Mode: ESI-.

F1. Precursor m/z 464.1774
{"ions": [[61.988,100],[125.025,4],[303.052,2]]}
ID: Unassigned. Energy setting: 27.5.

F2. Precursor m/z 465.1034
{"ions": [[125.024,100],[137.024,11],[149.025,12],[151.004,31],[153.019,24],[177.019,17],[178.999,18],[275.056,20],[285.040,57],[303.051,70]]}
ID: Taxifolin 7-glucoside, C21H22O12, [M-H]-, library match (level 2). SMILES O=C1c2c(O)cc(OC3OC(CO)C(O)C(O)C3O)cc2OC(c2ccc(O)c(O)c2)C1O Stereochemistry is not determined. Class: Phenylpropanoids and polyketides / Flavonoids. Energy setting: 27.5.
Annotated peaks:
m/z 125.024 C6H5O3-
m/z 137.024 C7H5O3-
m/z 149.025 C8H5O3-
m/z 153.019 C7H5O4-
m/z 177.019 C9H5O4-
m/z 275.056 C14H11O6-
m/z 285.040 C15H9O6-
m/z 303.051 C15H11O7-

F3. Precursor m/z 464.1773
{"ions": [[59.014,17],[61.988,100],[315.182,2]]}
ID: Precursor ion composition C19H30NO12-; no structure assigned. Energy setting: 27.5.
Annotated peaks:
m/z 59.014 C2H3O2-

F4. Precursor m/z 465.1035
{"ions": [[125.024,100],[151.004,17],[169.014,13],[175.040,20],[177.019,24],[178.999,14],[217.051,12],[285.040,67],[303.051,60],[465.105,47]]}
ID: [M-H]- of C21H22O12. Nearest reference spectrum Taxifolin 7-glucoside, O=C1c2c(O)cc(OC3OC(CO)C(O)C(O)C3O)cc2OC(c2ccc(O)c(O)c2)C1O; the fit is partial, so an isomer is as likely. Compound class: Flavonoids. Energy setting: 27.5.
Annotated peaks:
m/z 125.024 C6H5O3-
m/z 169.014 C7H5O5-
m/z 175.040 C10H7O3-
m/z 177.019 C9H5O4-
m/z 217.051 C12H9O4-
m/z 285.040 C15H9O6-
m/z 303.051 C15H11O7-
m/z 465.105 C21H21O12- (precursor)

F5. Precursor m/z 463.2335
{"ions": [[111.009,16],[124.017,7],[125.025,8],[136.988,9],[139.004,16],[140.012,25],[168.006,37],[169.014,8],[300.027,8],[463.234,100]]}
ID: C25H35O8-; most likely C25H36O8 as [M-H]-. No structure assigned. Energy setting: 27.5.
Annotated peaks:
m/z 111.009 C5H3O3-
m/z 124.017 C6H4O3-•
m/z 125.025 C6H5O3-
m/z 140.012 C6H4O4-•
m/z 168.006 C7H4O5-•
m/z 169.014 C7H5O5-
m/z 463.234 C25H35O8- (precursor)

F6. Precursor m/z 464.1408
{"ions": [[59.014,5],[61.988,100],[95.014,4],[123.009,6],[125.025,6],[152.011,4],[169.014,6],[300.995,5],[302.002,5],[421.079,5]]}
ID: Formula only (level 4): ion C18H26NO13-; adduct uncertain. Energy setting: 27.5.
Annotated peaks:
m/z 59.014 C2H3O2-
m/z 95.014 C5H3O2-
m/z 125.025 C6H5O3-
m/z 169.014 C7H5O5-
m/z 302.002 C6H8NO13-

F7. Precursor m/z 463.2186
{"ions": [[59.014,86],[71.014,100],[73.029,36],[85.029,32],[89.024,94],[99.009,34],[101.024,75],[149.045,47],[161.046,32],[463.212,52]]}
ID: C21H36O11, [M-H]-: CC12CCC(C(OC3OC(COC4OCC(O)(CO)C4O)C(O)C(O)C3O)C1)C(C)(C)O2 or an isomer (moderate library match). Class: Organic oxygen compounds > Organooxygen compounds. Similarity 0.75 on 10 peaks. Energy setting: 27.5.
Annotated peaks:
m/z 59.014 C2H3O2-
m/z 71.014 C3H3O2-
m/z 73.029 C3H5O2-
m/z 85.029 C4H5O2-
m/z 89.024 C3H5O3-
m/z 101.024 C4H5O3-
m/z 161.046 C6H9O5-

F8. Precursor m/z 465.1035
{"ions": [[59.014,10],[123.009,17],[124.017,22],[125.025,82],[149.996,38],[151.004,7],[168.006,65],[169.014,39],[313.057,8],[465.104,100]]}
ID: C21H21O12-; most likely C21H22O12 as [M-H]-. No structure assigned. Energy setting: 27.5.
Annotated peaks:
m/z 59.014 C2H3O2-
m/z 124.017 C6H4O3-•
m/z 125.025 C6H5O3-
m/z 168.006 C7H4O5-•
m/z 169.014 C7H5O5-
m/z 313.057 C13H13O9-
m/z 465.104 C21H21O12- (precursor)

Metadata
Source given for the study: Toxicodendron succedaneum
Mass spectrometer: Q Exactive
Project: Reference metabolome of Toxicodendron succedaneum, several tissues, redundant spectra removed
